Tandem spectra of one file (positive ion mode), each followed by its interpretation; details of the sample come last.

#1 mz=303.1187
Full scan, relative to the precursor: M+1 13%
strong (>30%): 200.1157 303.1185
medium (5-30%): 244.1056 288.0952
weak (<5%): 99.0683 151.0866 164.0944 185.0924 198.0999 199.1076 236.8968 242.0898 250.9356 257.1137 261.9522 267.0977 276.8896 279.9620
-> Ion C12H19N2O7+, likely [M+H]+ of C12H18N2O7; structure open. Confidence 0.95. tR 11.5 min. Collision energy 35.
Assigned peaks: m/z 303.1185 precursor; m/z 288.0952 C11H16N2O7+•; m/z 267.0977 C12H15N2O5+ loss of 2 H2O; m/z 257.1137 C11H17N2O5+ loss of CH2O2; m/z 244.1056 C10H16N2O5+•; m/z 185.0924 C8H13N2O3+ loss of C4H6O4; m/z 151.0866 C8H11N2O+ loss of C4H8O6
Chance of each structure for C12H18N2O7 [M+H]+: 18% Mycosporine-2-glycine, COC1=C(NCC(=O)O)CC(O)(CO)CC1=NCC(=O)O; 5% CNC1=C(OC)C(=NC(C(=O)O)C(=O)O)CC(O)(CO)C1 (in silico); 3% CCN=C1CC(O)(C(=O)O)C(O)C(NCC(=O)O)=C1OC (in silico); 74% other

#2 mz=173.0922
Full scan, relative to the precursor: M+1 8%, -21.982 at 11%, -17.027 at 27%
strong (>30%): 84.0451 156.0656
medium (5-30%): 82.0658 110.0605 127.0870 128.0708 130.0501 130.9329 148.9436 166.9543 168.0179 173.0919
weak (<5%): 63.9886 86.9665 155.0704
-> Ion formula C7H13N2O3+; adduct and structure open. Confidence 0.99. tR 11.8 min. Collision energy 35.
Assigned peaks: m/z 173.0919 precursor; m/z 156.0656 C7H10NO3+ loss of NH3; m/z 130.0501 C5H8NO3+ loss of C2H5N; m/z 128.0708 C6H10NO2+ loss of CH3NO; m/z 127.0870 C6H11N2O+ loss of CH2O2; m/z 110.0605 C6H8NO+ loss of CH5NO2; m/z 84.0451 C4H6NO+ loss of C3H7NO2; m/z 82.0658 C5H8N+ loss of C2H5NO3

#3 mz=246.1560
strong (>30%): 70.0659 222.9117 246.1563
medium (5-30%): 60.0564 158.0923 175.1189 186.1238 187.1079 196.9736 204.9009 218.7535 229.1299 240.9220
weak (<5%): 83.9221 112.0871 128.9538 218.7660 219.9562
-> Ion C9H20N5O3+, likely [M+H]+ of C9H19N5O3; structure open. Confidence 0.99. tR 12.7 min. Collision energy 35.
Assigned peaks: m/z 246.1563 precursor; m/z 229.1299 C9H17N4O3+ loss of NH3; m/z 187.1079 C8H15N2O3+ loss of CH5N3; m/z 186.1238 C8H16N3O2+ loss of CH4N2O; m/z 175.1189 C6H15N4O2+ loss of C3H5NO; m/z 158.0923 C6H12N3O2+ loss of C3H8N2O; m/z 112.0871 C5H10N3+ loss of C4H10N2O3; m/z 70.0659 C4H8N+ loss of C5H12N4O3
Chance of each structure for C9H19N5O3 [M+H]+: 21% Arginylalanine, CC(NC(=O)C(N)CCCNC(=N)N)C(=O)O; 79% other

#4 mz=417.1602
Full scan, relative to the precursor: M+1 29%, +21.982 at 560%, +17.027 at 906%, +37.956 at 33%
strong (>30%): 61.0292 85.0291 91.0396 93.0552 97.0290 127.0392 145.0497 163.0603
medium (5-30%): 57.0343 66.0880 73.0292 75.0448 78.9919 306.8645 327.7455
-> Ion C15H29O13+, likely [M+H]+ of C15H28O13; structure open. Likely class: Glycerolipids. Confidence 0.97. tR 12.9 min. Collision energy 35.
Assigned peaks: m/z 163.0603 C6H11O5+; m/z 145.0497 C6H9O4+; m/z 127.0392 C6H7O3+; m/z 97.0290 C5H5O2+; m/z 93.0552 C3H9O3+; m/z 91.0396 C3H7O3+; m/z 85.0291 C4H5O2+; m/z 75.0448 C3H7O2+; m/z 73.0292 C3H5O2+; m/z 61.0292 C2H5O2+; m/z 57.0343 C3H5O+

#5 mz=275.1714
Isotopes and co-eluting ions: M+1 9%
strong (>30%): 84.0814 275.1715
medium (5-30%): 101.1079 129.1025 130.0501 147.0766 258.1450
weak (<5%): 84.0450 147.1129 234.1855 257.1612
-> Ion formula C11H23N4O4+; adduct and structure open. Confidence 1.00. tR 13.3 min. Collision energy 35.
Assigned peaks: m/z 275.1715 precursor; m/z 258.1450 C11H20N3O4+ loss of NH3; m/z 147.0766 C5H11N2O3+ loss of C6H12N2O; m/z 130.0501 C5H8NO3+ loss of C6H15N3O; m/z 129.1025 C6H13N2O+ loss of C5H10N2O3; m/z 101.1079 C5H13N2+ loss of C6H10N2O4; m/z 84.0814 C5H10N+ loss of C6H13N3O4

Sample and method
Mass spectrometer: Q Exactive
Preparation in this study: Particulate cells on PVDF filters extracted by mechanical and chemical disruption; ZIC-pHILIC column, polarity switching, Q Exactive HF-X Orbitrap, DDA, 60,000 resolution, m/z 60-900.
Latitude and longitude as deposited: 48.15 N, 123.01 W
Material: marine particulate matter on filter
Dose: 90 nM
Time: 12 hours
Method: HILIC positive mode DDA
Setting: Puget Sound seawater, 8 m depth, summer
Treatment: 13C7,15N-labelled homarine
Dataset: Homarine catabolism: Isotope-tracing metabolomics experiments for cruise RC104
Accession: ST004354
